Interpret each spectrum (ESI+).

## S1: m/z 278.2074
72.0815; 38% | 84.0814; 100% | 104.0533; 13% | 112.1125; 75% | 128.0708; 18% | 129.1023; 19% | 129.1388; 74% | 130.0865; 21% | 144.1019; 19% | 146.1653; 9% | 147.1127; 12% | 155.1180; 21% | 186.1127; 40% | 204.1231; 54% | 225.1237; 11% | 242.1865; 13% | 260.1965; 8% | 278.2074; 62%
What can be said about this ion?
Ion C12H28N3O4+, likely [M+H]+ of C12H27N3O4; structure open. Confidence 0.92. RT 19 s.
Peaks:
  278.2074 C12H28N3O4+ precursor
  260.1965 C12H26N3O3+
  242.1865 C12H24N3O2+
  204.1231 C9H18NO4+
  186.1127 C9H16NO3+
  147.1127 C6H15N2O2+
  146.1653 C7H20N3+
  144.1019 C7H14NO2+
  130.0865 C6H12NO2+
  129.1388 C7H17N2+
  129.1023 C6H13N2O+
  128.0708 C6H10NO2+
  112.1125 C7H14N+
  84.0814 C5H10N+
  72.0815 C4H10N+

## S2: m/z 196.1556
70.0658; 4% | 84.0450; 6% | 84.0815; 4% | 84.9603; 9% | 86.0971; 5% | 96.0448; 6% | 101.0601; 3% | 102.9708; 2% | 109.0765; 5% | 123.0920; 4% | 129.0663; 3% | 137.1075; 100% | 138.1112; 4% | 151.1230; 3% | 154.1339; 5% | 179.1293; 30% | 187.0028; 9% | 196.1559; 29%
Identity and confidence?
Ion C9H18N5+, likely [M+H]+ of C9H17N5; structure open. Confidence 0.87. RT 21 s.
Peaks:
  196.1559 C9H18N5+ precursor
  179.1293 C9H15N4+
  154.1339 C8H16N3+
  137.1075 C8H13N2+
  123.0920 C7H11N2+
  109.0765 C6H9N2+
  86.0971 C5H12N+

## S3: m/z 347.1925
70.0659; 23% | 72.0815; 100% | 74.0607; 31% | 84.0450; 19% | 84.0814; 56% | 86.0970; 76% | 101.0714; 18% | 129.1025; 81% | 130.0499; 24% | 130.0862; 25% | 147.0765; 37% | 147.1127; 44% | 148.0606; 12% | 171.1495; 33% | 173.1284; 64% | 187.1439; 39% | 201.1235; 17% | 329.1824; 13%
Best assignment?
Ion C14H27N4O6+, likely [M+H]+ of C14H26N4O6; structure open. Likely class: Polypeptides. Confidence 0.97. RT 26 s.
Peaks:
  329.1824 C14H25N4O5+
  201.1235 C9H17N2O3+
  187.1439 C9H19N2O2+
  173.1284 C8H17N2O2+
  171.1495 C9H19N2O+
  148.0606 C5H10NO4+
  147.1127 C6H15N2O2+
  147.0765 C5H11N2O3+
  130.0862 C6H12NO2+
  130.0499 C5H8NO3+
  129.1025 C6H13N2O+
  101.0714 C4H9N2O+
  86.0970 C5H12N+
  84.0814 C5H10N+
  84.0450 C4H6NO+
  74.0607 C3H8NO+
  72.0815 C4H10N+
  70.0659 C4H8N+

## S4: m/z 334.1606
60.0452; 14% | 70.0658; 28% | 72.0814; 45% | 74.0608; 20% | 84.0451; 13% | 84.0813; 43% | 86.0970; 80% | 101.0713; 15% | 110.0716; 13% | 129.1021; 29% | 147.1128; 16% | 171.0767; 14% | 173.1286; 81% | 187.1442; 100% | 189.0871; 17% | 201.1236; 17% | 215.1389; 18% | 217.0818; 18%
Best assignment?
Ion C13H24N3O7+, likely [M+H]+ of C13H23N3O7; structure open. Confidence 0.96. RT 28 s.
Peaks:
  217.0818 C8H13N2O5+
  215.1389 C10H19N2O3+
  201.1236 C9H17N2O3+
  189.0871 C7H13N2O4+
  187.1442 C9H19N2O2+
  173.1286 C8H17N2O2+
  171.0767 C7H11N2O3+
  147.1128 C6H15N2O2+
  129.1021 C6H13N2O+
  110.0716 C5H8N3+
  101.0713 C4H9N2O+
  86.0970 C5H12N+
  84.0813 C5H10N+
  84.0451 C4H6NO+
  74.0608 C3H8NO+
  72.0814 C4H10N+
  70.0658 C4H8N+
  60.0452 C2H6NO+

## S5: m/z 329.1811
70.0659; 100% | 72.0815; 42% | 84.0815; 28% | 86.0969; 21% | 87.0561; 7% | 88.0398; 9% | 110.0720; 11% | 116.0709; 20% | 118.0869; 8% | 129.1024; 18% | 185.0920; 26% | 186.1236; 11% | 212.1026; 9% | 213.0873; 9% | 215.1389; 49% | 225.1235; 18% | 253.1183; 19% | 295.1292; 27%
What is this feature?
Ion C14H25N4O5+, likely [M+H]+ of C14H24N4O5; structure open. Confidence 0.99. RT 29 s.
Structure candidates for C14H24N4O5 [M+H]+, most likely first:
  Asn-Pro-Val, CC(C)C(NC(=O)C1CCCN1C(=O)C(N)CC(N)=O)C(=O)O, p=14%
  not listed, p=86%
Peaks:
  253.1183 C12H17N2O4+
  225.1235 C11H17N2O3+
  215.1389 C10H19N2O3+
  213.0873 C9H13N2O4+
  212.1026 C9H14N3O3+
  186.1236 C8H16N3O2+
  185.0920 C8H13N2O3+
  129.1024 C6H13N2O+
  118.0869 C5H12NO2+
  116.0709 C5H10NO2+
  110.0720 C5H8N3+
  88.0398 C3H6NO2+
  87.0561 C3H7N2O+
  86.0969 C5H12N+
  84.0815 C5H10N+
  72.0815 C4H10N+
  70.0659 C4H8N+

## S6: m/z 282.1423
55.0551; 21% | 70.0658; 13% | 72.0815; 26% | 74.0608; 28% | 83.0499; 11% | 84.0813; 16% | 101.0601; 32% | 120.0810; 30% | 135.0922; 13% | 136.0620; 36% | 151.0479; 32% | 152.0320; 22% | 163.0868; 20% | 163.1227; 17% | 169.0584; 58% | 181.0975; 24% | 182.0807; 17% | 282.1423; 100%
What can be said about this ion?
Ion C11H21N3NaO4+, likely [M+Na]+ of C11H21N3O4; structure open. Likely class: Carboxylic acids and derivatives. This ion alone may not settle the call. Confidence 0.90. RT 31 s.
Peaks:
  282.1423 C11H21N3NaO4+ precursor
  182.0807 C9H12NO3+
  181.0975 C9H13N2O2+
  169.0584 C5H10N2NaO3+
  163.1227 C10H15N2+
  163.0868 C9H11N2O+
  152.0320 C5H7NNaO3+
  151.0479 C5H8N2NaO2+
  135.0922 C8H11N2+
  120.0810 C8H10N+
  101.0601 C5H9O2+
  84.0813 C5H10N+
  83.0499 C5H7O+
  74.0608 C3H8NO+
  72.0815 C4H10N+
  70.0658 C4H8N+
  55.0551 C4H7+

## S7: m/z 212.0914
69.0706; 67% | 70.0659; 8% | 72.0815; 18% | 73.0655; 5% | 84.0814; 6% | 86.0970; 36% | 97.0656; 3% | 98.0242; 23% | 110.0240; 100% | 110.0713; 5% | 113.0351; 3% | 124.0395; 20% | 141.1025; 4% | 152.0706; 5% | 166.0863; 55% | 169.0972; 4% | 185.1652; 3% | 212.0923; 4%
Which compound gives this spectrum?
Ion formula C10H14NO4+; adduct and structure open. Likely class: Carboxylic acids and derivatives. Confidence 1.00. RT 34 s.
Peaks:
  212.0923 C10H14NO4+ precursor
  166.0863 C9H12NO2+
  152.0706 C8H10NO2+
  124.0395 C6H6NO2+
  110.0240 C5H4NO2+
  98.0242 C4H4NO2+
  84.0814 C5H10N+
  73.0655 C4H9O+
  72.0815 C4H10N+
  70.0659 C4H8N+
  69.0706 C5H9+

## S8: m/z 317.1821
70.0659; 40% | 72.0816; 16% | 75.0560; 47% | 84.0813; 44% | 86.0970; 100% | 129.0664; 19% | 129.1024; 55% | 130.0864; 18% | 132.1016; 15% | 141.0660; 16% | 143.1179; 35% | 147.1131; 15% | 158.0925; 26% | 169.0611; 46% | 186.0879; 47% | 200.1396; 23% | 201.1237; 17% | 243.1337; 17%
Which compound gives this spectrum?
Ion C13H25N4O5+, likely [M+H]+ of C13H24N4O5; structure open. Likely class: Carboxylic acids and derivatives. Confidence 0.96. RT 35 s.
Peaks:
  243.1337 C11H19N2O4+
  201.1237 C9H17N2O3+
  200.1396 C9H18N3O2+
  186.0879 C7H12N3O3+
  169.0611 C7H9N2O3+
  158.0925 C6H12N3O2+
  147.1131 C6H15N2O2+
  143.1179 C7H15N2O+
  141.0660 C6H9N2O2+
  132.1016 C6H14NO2+
  130.0864 C6H12NO2+
  129.1024 C6H13N2O+
  129.0664 C5H9N2O2+
  86.0970 C5H12N+
  84.0813 C5H10N+
  75.0560 C2H7N2O+
  72.0816 C4H10N+
  70.0659 C4H8N+

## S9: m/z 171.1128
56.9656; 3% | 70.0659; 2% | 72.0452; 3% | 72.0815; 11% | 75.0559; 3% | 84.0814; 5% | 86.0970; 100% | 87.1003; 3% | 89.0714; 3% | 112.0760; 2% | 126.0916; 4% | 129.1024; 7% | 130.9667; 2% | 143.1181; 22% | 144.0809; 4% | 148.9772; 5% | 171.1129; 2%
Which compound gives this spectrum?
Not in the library, but it fragments like Gly-Ile (CCC(C)C(NC(=O)CN)C(=O)O) offset by -18.0106 = -H2O. That gives C8H15N2O2+. Probably water lost: an anhydro form, or an in-source dehydration ion of the same compound; the site is not known. The link is tentative. RT 37 s.
Peaks:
  171.1129 C8H15N2O2+ precursor
  143.1181 C7H15N2O+
  129.1024 C6H13N2O+
  126.0916 C7H12NO+
  112.0760 C6H10NO+
  86.0970 C5H12N+
  84.0814 C5H10N+
  75.0559 C2H7N2O+
  72.0815 C4H10N+
  70.0659 C4H8N+

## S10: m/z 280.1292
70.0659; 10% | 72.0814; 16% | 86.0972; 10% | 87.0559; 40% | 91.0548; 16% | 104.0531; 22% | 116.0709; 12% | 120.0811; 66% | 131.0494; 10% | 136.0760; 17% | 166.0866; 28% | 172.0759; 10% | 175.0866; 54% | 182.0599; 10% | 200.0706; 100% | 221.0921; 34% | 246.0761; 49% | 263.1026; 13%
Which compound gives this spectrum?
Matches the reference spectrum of asparaginyl-phenylalanine. Formula C13H17N3O4, ion [M+H]+, structure NC(=O)CC(N)C(=O)NC(Cc1ccccc1)C(=O)O. Isomers are not excluded. Belongs to Organic acids and derivatives > Carboxylic acids and derivatives. RT 45 s.
Peaks:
  263.1026 C13H15N2O4+
  221.0921 C11H13N2O3+ (piece *C(N)C(=O)NC(Cc1ccccc1)C(=O)O)
  200.0706 C12H10NO2+
  182.0599 C12H8NO+
  175.0866 C10H11N2O+
  172.0759 C11H10NO+
  166.0866 C9H12NO2+ (piece *NC(Cc1ccccc1)C(=O)O)
  131.0494 C9H7O+
  120.0811 C8H10N+ phenylalanine immonium
  91.0548 C7H7+ benzyl/tropylium
  87.0559 C3H7N2O+
  86.0972 C5H12N+
  72.0814 C4H10N+
  70.0659 C4H8N+

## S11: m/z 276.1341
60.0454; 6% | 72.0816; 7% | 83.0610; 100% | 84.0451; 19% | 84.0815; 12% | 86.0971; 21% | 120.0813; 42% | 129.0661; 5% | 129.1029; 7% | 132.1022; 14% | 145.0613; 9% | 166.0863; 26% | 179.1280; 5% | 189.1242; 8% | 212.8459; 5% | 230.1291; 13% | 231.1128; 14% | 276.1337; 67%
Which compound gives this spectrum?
Ion formula C14H18N3O3+; adduct and structure open. Likely class: Carboxylic acids and derivatives. Confidence 0.90. RT 47 s.
Peaks:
  276.1337 C14H18N3O3+ precursor
  231.1128 C13H15N2O2+
  230.1291 C13H16N3O+
  166.0863 C9H12NO2+
  145.0613 C5H9N2O3+
  132.1022 C6H14NO2+
  129.1029 C6H13N2O+
  129.0661 C5H9N2O2+
  120.0813 C8H10N+
  86.0971 C5H12N+
  84.0815 C5H10N+
  84.0451 C4H6NO+
  83.0610 C4H7N2+
  72.0816 C4H10N+
  60.0454 C2H6NO+

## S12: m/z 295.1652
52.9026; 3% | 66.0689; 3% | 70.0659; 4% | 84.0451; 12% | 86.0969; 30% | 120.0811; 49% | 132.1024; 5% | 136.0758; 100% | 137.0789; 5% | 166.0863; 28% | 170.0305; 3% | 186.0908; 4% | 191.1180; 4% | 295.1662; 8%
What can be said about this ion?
Tentative: H-Tyr-Leu-OH (C15H22N2O4, [M+H]+), CC(C)CC(NC(=O)C(N)Cc1ccc(O)cc1)C(=O)O, or a close isomer. Class: Carboxylic acids and derivatives. RT 84 s.
Peaks:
  295.1662 C15H23N2O4+ precursor
  166.0863 C9H12NO2+
  136.0758 C8H10NO+
  132.1024 C6H14NO2+
  120.0811 C8H10N+
  86.0969 C5H12N+
  84.0451 C4H6NO+
  70.0659 C4H8N+

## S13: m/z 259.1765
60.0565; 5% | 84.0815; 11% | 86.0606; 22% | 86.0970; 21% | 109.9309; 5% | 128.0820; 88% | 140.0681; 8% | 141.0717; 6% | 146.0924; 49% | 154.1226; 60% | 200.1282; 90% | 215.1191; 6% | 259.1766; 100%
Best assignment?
Ion C11H23N4O3+, likely [M+H]+ of C11H22N4O3; structure open. Likely class: Carboxylic acids and derivatives. Confidence 0.97. RT 99 s.
Peaks:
  259.1766 C11H23N4O3+ precursor
  200.1282 C10H18NO3+
  154.1226 C9H16NO+
  146.0924 C5H12N3O2+
  128.0820 C5H10N3O+
  86.0970 C5H12N+
  86.0606 C4H8NO+
  84.0815 C5H10N+

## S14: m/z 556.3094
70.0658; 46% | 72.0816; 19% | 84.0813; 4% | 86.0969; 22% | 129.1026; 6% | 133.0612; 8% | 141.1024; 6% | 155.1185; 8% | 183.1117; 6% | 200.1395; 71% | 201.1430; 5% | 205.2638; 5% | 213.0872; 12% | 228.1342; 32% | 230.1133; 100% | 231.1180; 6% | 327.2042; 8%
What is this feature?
Ion C24H42N7O8+, likely [M+H]+ of C24H41N7O8; structure open. Confidence 0.96. RT 133 s.
Structure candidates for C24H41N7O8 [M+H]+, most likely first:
  CCC(C)C(NC(=O)C(N)CC(N)=O)C(=O)NC(C(=O)N1CCCC1C(=O)NC(CC(N)=O)C(=O)O)C(C)C (in silico), p=12%
  CC(C)CC(NC(=O)C(N)CC(N)=O)C(=O)NC(C(=O)N1CCCC1C(=O)NC(CC(N)=O)C(=O)O)C(C)C (in silico), p=3%
  not listed, p=85%
Peaks:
  327.2042 C15H27N4O4+
  230.1133 C9H16N3O4+
  228.1342 C10H18N3O3+
  213.0872 C9H13N2O4+
  200.1395 C9H18N3O2+
  155.1185 C8H15N2O+
  141.1024 C7H13N2O+
  133.0612 C4H9N2O3+
  129.1026 C6H13N2O+
  86.0969 C5H12N+
  84.0813 C5H10N+
  72.0816 C4H10N+
  70.0658 C4H8N+

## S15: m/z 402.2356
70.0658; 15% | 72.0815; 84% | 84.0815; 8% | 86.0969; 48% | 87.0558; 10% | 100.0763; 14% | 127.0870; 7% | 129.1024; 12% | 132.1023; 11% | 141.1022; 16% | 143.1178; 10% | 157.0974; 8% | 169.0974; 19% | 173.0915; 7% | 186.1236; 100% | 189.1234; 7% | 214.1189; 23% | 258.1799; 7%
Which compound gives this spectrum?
Ion C17H32N5O6+, likely [M+H]+ of C17H31N5O6; structure open. Likely class: Polypeptides. Confidence 0.97. RT 143 s.
Peaks:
  214.1189 C9H16N3O3+
  189.1234 C8H17N2O3+
  186.1236 C8H16N3O2+
  169.0974 C8H13N2O2+
  157.0974 C7H13N2O2+
  143.1178 C7H15N2O+
  141.1022 C7H13N2O+
  132.1023 C6H14NO2+
  129.1024 C6H13N2O+
  127.0870 C6H11N2O+
  100.0763 C5H10NO+
  87.0558 C3H7N2O+
  86.0969 C5H12N+
  84.0815 C5H10N+
  72.0815 C4H10N+
  70.0658 C4H8N+

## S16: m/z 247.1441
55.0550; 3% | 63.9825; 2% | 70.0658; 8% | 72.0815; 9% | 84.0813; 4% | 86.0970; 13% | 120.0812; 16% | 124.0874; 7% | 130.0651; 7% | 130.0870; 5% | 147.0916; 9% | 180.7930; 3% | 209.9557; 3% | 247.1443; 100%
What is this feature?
Best ion formula, uncertain: C14H19N2O2+. Confidence 0.82. RT 144 s.
Peaks:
  247.1443 C14H19N2O2+ precursor
  147.0916 C9H11N2+
  130.0870 C6H12NO2+
  130.0651 C9H8N+
  120.0812 C8H10N+
  86.0970 C5H12N+
  84.0813 C5H10N+
  72.0815 C4H10N+
  70.0658 C4H8N+
  55.0550 C4H7+

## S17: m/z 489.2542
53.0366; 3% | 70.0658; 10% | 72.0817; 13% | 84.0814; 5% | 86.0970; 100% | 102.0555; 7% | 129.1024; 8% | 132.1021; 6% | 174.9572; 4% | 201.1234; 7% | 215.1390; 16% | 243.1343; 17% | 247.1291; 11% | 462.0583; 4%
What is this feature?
Ion C21H37N4O9+, likely [M+H]+ of C21H36N4O9; structure open. Likely class: Polypeptides. Confidence 0.98. RT 148 s.
Peaks:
  247.1291 C10H19N2O5+
  243.1343 C11H19N2O4+
  215.1390 C10H19N2O3+
  201.1234 C9H17N2O3+
  132.1021 C6H14NO2+
  129.1024 C6H13N2O+
  102.0555 C4H8NO2+
  86.0970 C5H12N+
  84.0814 C5H10N+
  72.0817 C4H10N+
  70.0658 C4H8N+

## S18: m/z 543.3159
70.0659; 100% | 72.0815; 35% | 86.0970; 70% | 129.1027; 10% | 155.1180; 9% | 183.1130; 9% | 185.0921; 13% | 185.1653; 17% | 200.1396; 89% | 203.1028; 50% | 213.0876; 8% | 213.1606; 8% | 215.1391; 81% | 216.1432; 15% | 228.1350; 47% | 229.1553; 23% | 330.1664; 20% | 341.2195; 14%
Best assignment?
Ion C24H43N6O8+, likely [M+H]+ of C24H42N6O8; structure open. Likely class: Polypeptides. Confidence 0.95. RT 160 s.
Peaks:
  341.2195 C16H29N4O4+
  330.1664 C14H24N3O6+
  229.1553 C11H21N2O3+
  228.1350 C10H18N3O3+
  215.1391 C10H19N2O3+
  213.1606 C11H21N2O2+
  213.0876 C9H13N2O4+
  203.1028 C8H15N2O4+
  200.1396 C9H18N3O2+
  185.1653 C10H21N2O+
  185.0921 C8H13N2O3+
  183.1130 C9H15N2O2+
  155.1180 C8H15N2O+
  129.1027 C6H13N2O+
  86.0970 C5H12N+
  72.0815 C4H10N+
  70.0659 C4H8N+

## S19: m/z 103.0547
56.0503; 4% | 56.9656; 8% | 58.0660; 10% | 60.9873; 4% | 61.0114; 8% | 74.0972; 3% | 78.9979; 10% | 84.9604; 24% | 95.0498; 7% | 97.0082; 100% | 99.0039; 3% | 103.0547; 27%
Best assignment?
Not annotated. RT 162 s.

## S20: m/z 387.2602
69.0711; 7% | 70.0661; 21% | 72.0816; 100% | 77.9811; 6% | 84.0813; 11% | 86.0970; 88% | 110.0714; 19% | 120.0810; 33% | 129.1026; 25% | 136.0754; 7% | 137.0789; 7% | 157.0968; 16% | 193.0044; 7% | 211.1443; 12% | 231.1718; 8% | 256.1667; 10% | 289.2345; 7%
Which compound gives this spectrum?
Ion C18H35N4O5+, likely [M+H]+ of C18H34N4O5; structure open. Likely class: Polypeptides. Confidence 0.97. RT 163 s.
Structure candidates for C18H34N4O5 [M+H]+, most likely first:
  CCC(C)C(NC(=O)C(NC(=O)C(NC(=O)CN)C(C)C)C(C)C)C(=O)O (in silico), p=8%
  CC(C)CC(NC(=O)C(NC(=O)C(NC(=O)CN)C(C)C)C(C)C)C(=O)O (in silico), p=3%
  not listed, p=89%
Peaks:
  256.1667 C12H22N3O3+
  231.1718 C11H23N2O3+
  211.1443 C11H19N2O2+
  157.0968 C7H13N2O2+
  136.0754 C8H10NO+
  129.1026 C6H13N2O+
  120.0810 C8H10N+
  110.0714 C5H8N3+
  86.0970 C5H12N+
  84.0813 C5H10N+
  72.0816 C4H10N+
  70.0661 C4H8N+

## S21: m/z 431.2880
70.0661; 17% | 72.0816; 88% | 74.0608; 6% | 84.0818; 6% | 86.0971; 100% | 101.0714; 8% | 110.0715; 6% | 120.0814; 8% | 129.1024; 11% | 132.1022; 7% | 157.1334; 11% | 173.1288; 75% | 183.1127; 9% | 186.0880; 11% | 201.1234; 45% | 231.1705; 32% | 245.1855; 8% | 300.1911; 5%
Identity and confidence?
Ion C20H39N4O6+, likely [M+H]+ of C20H38N4O6; structure open. Confidence 0.98. RT 165 s.
Peaks:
  231.1705 C11H23N2O3+
  201.1234 C9H17N2O3+
  186.0880 C7H12N3O3+
  183.1127 C9H15N2O2+
  173.1288 C8H17N2O2+
  157.1334 C8H17N2O+
  132.1022 C6H14NO2+
  129.1024 C6H13N2O+
  120.0814 C8H10N+
  110.0715 C5H8N3+
  101.0714 C4H9N2O+
  86.0971 C5H12N+
  84.0818 C5H10N+
  74.0608 C3H8NO+
  72.0816 C4H10N+
  70.0661 C4H8N+

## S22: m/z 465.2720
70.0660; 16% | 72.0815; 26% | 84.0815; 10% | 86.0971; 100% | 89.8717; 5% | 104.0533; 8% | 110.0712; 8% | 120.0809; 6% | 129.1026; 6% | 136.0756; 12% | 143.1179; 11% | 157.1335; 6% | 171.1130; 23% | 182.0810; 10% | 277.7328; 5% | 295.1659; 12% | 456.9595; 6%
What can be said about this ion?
Ion C23H37N4O6+, likely [M+H]+ of C23H36N4O6; structure open. Likely class: Polypeptides. Confidence 0.95. RT 166 s.
Peaks:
  295.1659 C15H23N2O4+
  182.0810 C9H12NO3+
  171.1130 C8H15N2O2+
  157.1335 C8H17N2O+
  143.1179 C7H15N2O+
  136.0756 C8H10NO+
  129.1026 C6H13N2O+
  120.0809 C8H10N+
  110.0712 C5H8N3+
  86.0971 C5H12N+
  84.0815 C5H10N+
  72.0815 C4H10N+
  70.0660 C4H8N+

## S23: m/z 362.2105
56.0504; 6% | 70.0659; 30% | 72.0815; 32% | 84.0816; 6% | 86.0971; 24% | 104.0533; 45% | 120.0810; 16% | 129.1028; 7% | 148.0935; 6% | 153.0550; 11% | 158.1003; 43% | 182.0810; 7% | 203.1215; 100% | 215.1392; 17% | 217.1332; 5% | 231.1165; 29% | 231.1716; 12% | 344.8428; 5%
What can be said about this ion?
Ion C16H32N3O4S+, likely [M+H]+ of C16H31N3O4S; structure open. Confidence 0.96. RT 168 s.
Peaks:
  231.1716 C11H23N2O3+
  231.1165 C10H19N2O2S+
  217.1332 C13H17N2O+
  215.1392 C10H19N2O3+
  203.1215 C9H19N2OS+
  182.0810 C9H12NO3+
  158.1003 C8H16NS+
  153.0550 C8H9O3+
  129.1028 C6H13N2O+
  120.0810 C8H10N+
  104.0533 C4H10NS+
  86.0971 C5H12N+
  84.0816 C5H10N+
  72.0815 C4H10N+
  70.0659 C4H8N+
  56.0504 C3H6N+

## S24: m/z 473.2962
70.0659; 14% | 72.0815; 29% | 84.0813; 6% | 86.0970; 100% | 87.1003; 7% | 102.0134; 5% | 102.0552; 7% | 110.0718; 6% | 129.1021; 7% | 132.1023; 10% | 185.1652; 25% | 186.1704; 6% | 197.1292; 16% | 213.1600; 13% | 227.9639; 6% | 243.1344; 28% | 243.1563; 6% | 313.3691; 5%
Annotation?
Ion C22H41N4O7+, likely [M+H]+ of C22H40N4O7; structure open. Confidence 0.96. RT 176 s.
Peaks:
  243.1344 C11H19N2O4+
  213.1600 C11H21N2O2+
  197.1292 C10H17N2O2+
  185.1652 C10H21N2O+
  132.1023 C6H14NO2+
  129.1021 C6H13N2O+
  110.0718 C5H8N3+
  102.0552 C4H8NO2+
  86.0970 C5H12N+
  84.0813 C5H10N+
  72.0815 C4H10N+
  70.0659 C4H8N+

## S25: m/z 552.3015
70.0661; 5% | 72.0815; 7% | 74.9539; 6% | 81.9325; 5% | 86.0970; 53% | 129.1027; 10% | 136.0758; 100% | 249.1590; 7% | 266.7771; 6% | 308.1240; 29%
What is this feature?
Ion C26H42N5O8+, likely [M+H]+ of C26H41N5O8; structure open. Likely class: Polypeptides. Confidence 0.97. RT 188 s.
Peaks:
  308.1240 C14H18N3O5+
  136.0758 C8H10NO+
  129.1027 C6H13N2O+
  86.0970 C5H12N+
  72.0815 C4H10N+
  70.0661 C4H8N+

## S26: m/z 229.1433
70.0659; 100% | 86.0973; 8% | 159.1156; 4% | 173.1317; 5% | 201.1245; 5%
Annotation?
Unassigned. RT 201 s.

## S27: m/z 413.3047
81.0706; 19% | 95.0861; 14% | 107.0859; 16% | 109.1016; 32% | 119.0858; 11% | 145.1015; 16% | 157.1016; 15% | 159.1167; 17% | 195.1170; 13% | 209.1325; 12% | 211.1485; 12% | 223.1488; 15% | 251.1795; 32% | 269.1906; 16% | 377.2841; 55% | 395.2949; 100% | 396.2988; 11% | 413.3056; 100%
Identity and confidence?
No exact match. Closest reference: Anhydroscymnol, CC(CCC1OCC1CO)C1CCC2C3C(O)CC4CC(O)CCC4(C)C3CC(O)C12C ([M+H-2H2O]+ 415.3207), shifted by -2.0157 (-H2). Ion formula C27H41O3+. Treat the relationship as a lead only. RT 204 s.
Peaks:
  413.3056 C27H41O3+ precursor
  395.2949 C27H39O2+
  377.2841 C27H37O+
  269.1906 C19H25O+
  251.1795 C19H23+
  223.1488 C17H19+
  211.1485 C16H19+
  209.1325 C16H17+
  195.1170 C15H15+
  159.1167 C12H15+
  157.1016 C12H13+
  145.1015 C11H13+
  119.0858 C9H11+
  109.1016 C8H13+
  107.0859 C8H11+

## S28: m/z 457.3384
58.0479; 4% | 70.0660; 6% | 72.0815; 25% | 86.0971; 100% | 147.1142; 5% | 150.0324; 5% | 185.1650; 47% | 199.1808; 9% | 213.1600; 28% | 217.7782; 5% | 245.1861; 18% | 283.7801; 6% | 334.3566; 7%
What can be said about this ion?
Ion C23H45N4O5+, likely [M+H]+ of C23H44N4O5; structure open. Confidence 0.97. RT 209 s.
Peaks:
  245.1861 C12H25N2O3+
  213.1600 C11H21N2O2+
  199.1808 C11H23N2O+
  185.1650 C10H21N2O+
  86.0971 C5H12N+
  72.0815 C4H10N+
  70.0660 C4H8N+

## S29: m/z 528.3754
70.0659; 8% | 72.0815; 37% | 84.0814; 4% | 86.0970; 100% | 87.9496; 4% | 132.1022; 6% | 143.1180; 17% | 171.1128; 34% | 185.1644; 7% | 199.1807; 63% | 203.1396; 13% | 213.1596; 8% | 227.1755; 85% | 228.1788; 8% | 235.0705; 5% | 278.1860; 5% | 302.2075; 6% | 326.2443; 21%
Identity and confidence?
Ion C26H50N5O6+, likely [M+H]+ of C26H49N5O6; structure open. Confidence 1.00. RT 211 s.
Peaks:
  326.2443 C17H32N3O3+
  302.2075 C14H28N3O4+
  278.1860 C15H24N3O2+
  227.1755 C12H23N2O2+
  213.1596 C11H21N2O2+
  203.1396 C9H19N2O3+
  199.1807 C11H23N2O+
  185.1644 C10H21N2O+
  171.1128 C8H15N2O2+
  143.1180 C7H15N2O+
  132.1022 C6H14NO2+
  86.0970 C5H12N+
  84.0814 C5H10N+
  72.0815 C4H10N+
  70.0659 C4H8N+

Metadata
Sample origin: Rattus norvegicus
MS platform: Q Exactive
Run details: strain: Sprague Dawley; material: feces; sleep: ad libitum; time: time point 4; treatment: control diet; latitude and longitude as deposited: 42.06 N, 87.67 W; extract: methanol-water methanol-water (1:1); method: C18 reverse phase, positive mode, Q Exactive
Study: ONR Primary - Stool and Plasma
Repository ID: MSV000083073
